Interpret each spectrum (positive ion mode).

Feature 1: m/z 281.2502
++++ >70%: 83.084 [C6H11+] 245.226 [C18H29+ (2 H2O lost)]. +++ 30-70%: 109.101 [C8H13+] 137.131 [C10H17+] 263.239 [C18H31O+ (H2O lost)] 281.252. ++ 10-30%: 97.102 [C7H13+] 111.117 [C8H15+] 127.077 [C7H11O2+] 161.137 163.154 181.161 [C12H21O+] 212.179 246.232.
-> The ion is C18H33O2+. (p = 0.99). Retention time: 9.9 min.

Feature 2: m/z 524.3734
++++ >70%: 184.076 [C12H10NO+] 524.372 [C26H55NO7P+ (precursor)]. ++ 10-30%: 104.108 [C5H14NO+]. + <10%: 125.002 185.079 341.309 506.366.
-> Fragments are those of a lysophosphatidylcholine. Mass fits LPC 18:0, C26H54NO7P, as [M+H]+. Retention time: 8.4 min.

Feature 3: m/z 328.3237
++++ >70%: 310.313 [C20H40NO+ (H2O lost)]. ++ 10-30%: 311.315 328.321 [C20H42NO2+ (precursor)]. + <10%: 280.303 292.301 [C20H38N+ (2 H2O lost)] 293.297.
-> Likely formula C20H41NO2 ([M+H]+, ion C20H42NO2+). (p = 0.78). Retention time: 7.9 min.
Chance of each structure for C20H41NO2 [M+H]+: N,N-Dimethylsphingosine, CCCCCCCCCCCCCC=CC(O)C(CO)N(C)C: 12%; something else: 88%

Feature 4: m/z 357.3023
++++ >70%: 265.255 [C18H33O+ (C3H8O3 lost)] 339.290 [C21H39O3+ (H2O lost)]. +++ 30-70%: 247.245. ++ 10-30%: 81.069 [C6H9+] 95.086 [C7H11+] 109.102 [C8H13+] 121.102 [C9H13+] 123.119 135.119 136.121 149.135 266.259 339.217 355.273.
-> Likely formula C21H40O4 ([M+H]+, ion C21H41O4+). (p = 0.95). Retention time: 9.9 min.

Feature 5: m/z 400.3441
++++ >70%: 400.344 [C23H46NO4+ (precursor)]. ++ 10-30%: 85.028 [C4H5O2+]. + <10%: 109.101 [C8H13+] 144.103 [C7H14NO2+] 147.117 [C11H15+] 339.222 341.269 [C20H37O4+ (C3H9N lost)] 342.277 352.320 [C22H42NO2+ (CH4O2 lost)] 364.313 382.332 [C23H44NO3+ (H2O lost)] 398.327.
-> [M+H]+ of CAR 16:0, C23H45NO4 (rule-based lipid annotation). Retention time: 8.0 min.

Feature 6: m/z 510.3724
++++ >70%: 142.028. +++ 30-70%: 369.354 [C27H45+]. ++ 10-30%: 370.357. + <10%: 135.117 [C10H15+] 147.119 161.134 510.374 [C29H53NO4P+ (precursor)].
-> C29H52NO4P, [M+H]+: CC(C)CCCC(C)C1CCC2C3CC=C4CC(OP(=O)(O)OCCN)CCC4(C)C3CCC12C or an isomer (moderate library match). Retention time: 9.2 min.

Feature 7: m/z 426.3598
++++ >70%: 426.359 [C25H48NO4+ (precursor)]. ++ 10-30%: 85.028 [C4H5O2+]. + <10%: 144.103 [C7H14NO2+] 149.098 [C10H13O+] 265.262 367.286 [C22H39O4+ (C3H9N lost)] 393.288 424.344.
-> CAR 18:1, C25H47NO4, [M+H]+; acylcarnitine by its class-specific fragments. The chain is known only by its carbons and double bonds. Retention time: 8.2 min.

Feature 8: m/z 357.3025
++++ >70%: 265.254 [C18H33O+ (C3H8O3 lost)] 339.292 [C21H39O3+ (H2O lost)]. +++ 30-70%: 247.244 [C18H31+] 357.306. ++ 10-30%: 83.087 [C6H11+] 95.086 [C7H11+] 97.101 [C7H13+] 109.104 121.104 135.121 137.134 [C10H17+] 149.135 151.150 266.257.
-> C21H40O4, [M+H]+: MG 18:1 or an isomer (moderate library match). Retention time: 9.9 min.

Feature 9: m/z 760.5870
++++ >70%: 184.075 [C12H10NO+]. +++ 30-70%: 760.584 [C42H83NO8P+ (precursor)]. + <10%: 185.081.
-> PC 34:1, C42H82NO8P, [M+H]+; phosphatidylcholine by its class-specific fragments. Only the total of carbons and double bonds is known. Retention time: 7.9 min.

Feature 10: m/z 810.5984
++++ >70%: 184.076 [C12H10NO+]. +++ 30-70%: 808.581 810.601 [C46H85NO8P+ (precursor)]. ++ 10-30%: 552.535 [C35H70NO3+]. + <10%: 185.078 553.543 749.512.
-> Likely formula C46H84NO8P ([M+H]+, ion C46H85NO8P+). Class: Glycerophospholipids. (p = 0.90). Retention time: 9.1 min.

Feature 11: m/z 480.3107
++++ >70%: 339.292 [C21H39O3+] 480.309 [C23H47NO7P+ (precursor)]. ++ 10-30%: 340.295 462.298 [C23H45NO6P+ (H2O lost)]. + <10%: 165.096 216.065 308.298 419.257 [C21H40O6P+ (C2H7NO lost)] 425.344 477.341.
-> lysophosphatidylethanolamine; LPE 18:1; C23H46NO7P; [M+H]+. Double-bond position and branching are not determined. Retention time: 7.8 min.

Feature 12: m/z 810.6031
++++ >70%: 184.076 [C12H10NO+]. ++ 10-30%: 552.538 [C35H70NO3+] 808.584 810.599 [C46H85NO8P+ (precursor)]. + <10%: 146.983 [C4H4O4P+] 185.079 625.517 749.511.
-> Likely formula C46H84NO8P ([M+H]+, ion C46H85NO8P+). (p = 0.93). Retention time: 9.3 min.

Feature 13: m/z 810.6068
++++ >70%: 184.075 [C12H10NO+]. +++ 30-70%: 810.602 [C46H85NO8P+ (precursor)]. ++ 10-30%: 552.540 808.581. + <10%: 146.983 [C4H4O4P+] 185.078 553.543 749.508.
-> Likely formula C46H84NO8P ([M+H]+, ion C46H85NO8P+). Class: Glycerophospholipids. (p = 0.91). Retention time: 9.1 min.

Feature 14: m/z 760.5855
++++ >70%: 184.075. +++ 30-70%: 760.582 [C42H83NO8P+ (precursor)]. + <10%: 125.001 [C2H6O4P+] 185.079.
-> phosphatidylcholine; PC 34:1; C42H82NO8P; [M+H]+. Retention time: 7.8 min.

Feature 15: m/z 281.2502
++++ >70%: 245.229 [C18H29+ (2 H2O lost)] 263.239 [C18H31O+ (H2O lost)]. +++ 30-70%: 83.086 [C6H11+] 95.086 [C7H11+] 97.101 [C7H13+] 111.117 [C8H15+] 125.135 281.250 [C18H33O2+ (precursor)]. ++ 10-30%: 161.137 169.125 179.144 [C12H19O+] 197.156 [C12H21O2+ (C6H12 lost)] 221.229 264.243.
-> The ion is C18H33O2+. (p = 1.00). Retention time: 9.8 min.

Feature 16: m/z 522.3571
++++ >70%: 184.075 [C12H10NO+] 522.359 [C26H53NO7P+ (precursor)]. ++ 10-30%: 104.107 [C5H14NO+]. + <10%: 125.004 185.078 339.292 504.352 519.343 520.273.
-> Level 3: LPC 18:1 | C26H52NO7P | [M+H]+. Retention time: 7.8 min.

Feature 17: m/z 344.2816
++++ >70%: 264.269 [C18H34N+ (CH4O4 lost)] 326.272 [C19H36NO3+ (H2O lost)]. +++ 30-70%: 76.039 [C2H6NO2+] 324.294 344.282 [C19H38NO4+ (precursor)]. ++ 10-30%: 95.086 [C7H11+] 121.100 [C9H13+] 265.275 294.284 306.281 325.294 327.272. + <10%: 83.085 [C6H11+] 252.270 [C17H34N+ (C2H4O4 lost)].
-> The ion is C19H38NO4+. (p = 1.00). Retention time: 8.3 min.

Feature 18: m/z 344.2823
++++ >70%: 76.038 [C2H6NO2+] 326.271 [C19H36NO3+ (H2O lost)] 344.281 [C19H38NO4+ (precursor)]. ++ 10-30%: 97.069 135.118 [C10H15+] 149.135 234.233 284.261 [C17H34NO2+ (C2H4O2 lost)] 327.272. + <10%: 81.068 [C6H9+] 83.085 [C6H11+] 95.087 [C7H11+] 137.020 303.148.
-> The ion is C19H38NO4+. (p = 0.97). Retention time: 8.3 min.

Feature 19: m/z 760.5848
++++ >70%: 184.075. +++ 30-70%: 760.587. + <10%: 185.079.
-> phosphatidylcholine; PC 34:1; C42H82NO8P; [M+H]+. Retention time: 7.9 min.

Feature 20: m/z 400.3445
++++ >70%: 400.345 [C23H46NO4+ (precursor)]. ++ 10-30%: 352.324 [C22H42NO2+ (CH4O2 lost)] 364.321 [C23H42NO2+ (2 H2O lost)] 382.333 [C23H44NO3+ (H2O lost)]. + <10%: 81.070 [C6H9+] 85.028 [C4H5O2+] 101.099 264.271 [C18H34N+] 278.289 290.288 341.277 353.323 383.337 398.319.
-> The ion is C23H46NO4+. (p = 0.94). Retention time: 8.0 min.

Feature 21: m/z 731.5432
++++ >70%: 377.268. ++ 10-30%: 184.075 374.261 374.764 378.272 551.900. + <10%: 337.208 551.398 [C32H55O7+].
-> The ion is C42H76NaO8+. (p = 0.99). Retention time: 9.2 min.

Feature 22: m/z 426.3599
++++ >70%: 426.360 [C25H48NO4+ (precursor)]. ++ 10-30%: 85.029 [C4H5O2+]. + <10%: 144.103 [C7H14NO2+] 149.097 [C10H13O+] 283.193 [C16H27O4+] 367.287 [C22H39O4+ (C3H9N lost)] 411.367.
-> Lipid: CAR 18:1 (C25H47NO4, [M+H]+). Retention time: 8.3 min.

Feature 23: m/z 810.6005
++++ >70%: 184.076 [C12H10NO+]. +++ 30-70%: 808.588 810.601 [C46H85NO8P+ (precursor)]. ++ 10-30%: 552.537 [C35H70NO3+]. + <10%: 146.983 [C4H4O4P+] 185.082 553.537 [C39H69O+] 603.536 [C39H71O4+] 625.521 626.526 749.514 750.514.
-> Likely formula C46H84NO8P ([M+H]+, ion C46H85NO8P+). (p = 0.92). Retention time: 9.3 min.

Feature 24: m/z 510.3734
++++ >70%: 142.028. +++ 30-70%: 369.353 [C27H45+]. ++ 10-30%: 147.119. + <10%: 161.134 370.360 510.370 [C29H53NO4P+ (precursor)].
-> C29H52NO4P, [M+H]+: C(CCC(C)C)C(C)C1CCC2C3CC=C4CC(OP(=O)(O)OCCN)CCC4(C)C3CCC12C or an isomer (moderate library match). Retention time: 9.2 min.

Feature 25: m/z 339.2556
++++ >70%: 293.214 [C18H29O3+ (C2H6O lost)]. +++ 30-70%: 337.279. ++ 10-30%: 275.201 [C18H27O2+ (C2H8O2 lost)] 294.211 321.243 [C20H33O3+ (H2O lost)] 337.242. + <10%: 93.069 [C7H9+] 95.089 293.174 294.113 295.227 [C18H31O3+ (C2H4O lost)] 298.186 319.291 322.236.
-> The ion is C20H35O4+. (p = 0.91). Retention time: 9.0 min.

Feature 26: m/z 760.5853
++++ >70%: 184.076 [C12H10NO+]. +++ 30-70%: 760.586 [C42H83NO8P+ (precursor)]. + <10%: 185.082.
-> Likely formula C42H82NO8P ([M+H]+, ion C42H83NO8P+). (p = 0.93). Retention time: 7.8 min.

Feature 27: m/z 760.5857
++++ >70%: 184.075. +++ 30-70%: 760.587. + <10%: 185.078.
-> Fragments are those of a phosphatidylcholine. Mass fits PC 34:1, C42H82NO8P, as [M+H]+. Only the total of carbons and double bonds is known. Retention time: 7.9 min.

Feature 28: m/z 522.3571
++++ >70%: 522.357 [C26H53NO7P+ (precursor)]. +++ 30-70%: 184.077 [C12H10NO+]. ++ 10-30%: 104.108 [C5H14NO+]. + <10%: 86.097 [C5H12N+] 339.293 491.333 504.345 [C26H51NO6P+ (H2O lost)] 519.326.
-> Level 3: C26H52NO7P | [M+H]+ | LPC 18:1 or isomer. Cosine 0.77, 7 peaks. Retention time: 7.8 min.

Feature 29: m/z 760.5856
++++ >70%: 184.076 [C12H10NO+]. +++ 30-70%: 760.582 [C42H83NO8P+ (precursor)]. + <10%: 125.002 185.078.
-> Likely formula C42H82NO8P ([M+H]+, ion C42H83NO8P+). Class: Glycerophospholipids. (p = 0.92). Retention time: 7.9 min.

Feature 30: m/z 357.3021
++++ >70%: 265.255 [C18H33O+ (C3H8O3 lost)]. +++ 30-70%: 121.101 [C9H13+] 339.290 [C21H39O3+ (H2O lost)]. ++ 10-30%: 81.071 [C6H9+] 83.085 [C6H11+] 95.085 [C7H11+] 109.101 [C8H13+] 135.120 151.149 [C11H19+] 247.244 [C18H31+] 266.260 283.264 [C18H35O2+ (C3H6O2 lost)] 340.296 357.307.
-> Tentative: MG 18:1 (C21H40O4, [M+H]+). Retention time: 9.7 min.

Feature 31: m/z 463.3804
++++ >70%: 427.360 [C29H47O2+ (2 H2O lost)]. +++ 30-70%: 165.093 [C10H13O2+]. ++ 10-30%: 428.361. + <10%: 149.097 [C10H13O+] 163.113 [C11H15O+] 166.096 177.093 [C11H13O2+] 191.109 205.125 [C13H17O2+] 445.372 [C29H49O3+ (H2O lost)].
-> The ion is C29H51O4+. Class: Prenol lipids. (p = 1.00). Retention time: 10.1 min.

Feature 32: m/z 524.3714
++++ >70%: 184.076 [C12H10NO+] 524.372 [C26H55NO7P+ (precursor)]. ++ 10-30%: 104.107 [C5H14NO+] 341.305 [C21H41O3+]. + <10%: 86.097 [C5H12N+] 106.053 125.001 [C2H6O4P+] 506.357 [C26H53NO6P+ (H2O lost)] 508.310 522.356.
-> [M+H]+ of LPC 18:0, C26H54NO7P (rule-based lipid annotation). The spectrum gives chain length, not branching or attachment site. Retention time: 8.4 min.

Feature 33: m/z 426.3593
++++ >70%: 426.360 [C25H48NO4+ (precursor)]. ++ 10-30%: 85.028 [C4H5O2+]. + <10%: 86.032 97.103 125.130 135.117 [C10H15+] 144.103 [C7H14NO2+] 149.098 241.147 265.254 [C18H33O+] 367.285 [C22H39O4+ (C3H9N lost)] 368.290 411.363 424.345.
-> CAR 18:1, C25H47NO4, [M+H]+; acylcarnitine by its class-specific fragments. Retention time: 8.2 min.

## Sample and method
Organism or sample type: Mus musculus
Mass spectrometer: maXis
Preparation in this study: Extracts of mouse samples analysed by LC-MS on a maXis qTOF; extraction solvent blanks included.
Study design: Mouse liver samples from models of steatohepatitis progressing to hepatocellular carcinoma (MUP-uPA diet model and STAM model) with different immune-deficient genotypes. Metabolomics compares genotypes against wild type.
This injection: genotype: Cd8a knockout; model: MUP-uPA
Title: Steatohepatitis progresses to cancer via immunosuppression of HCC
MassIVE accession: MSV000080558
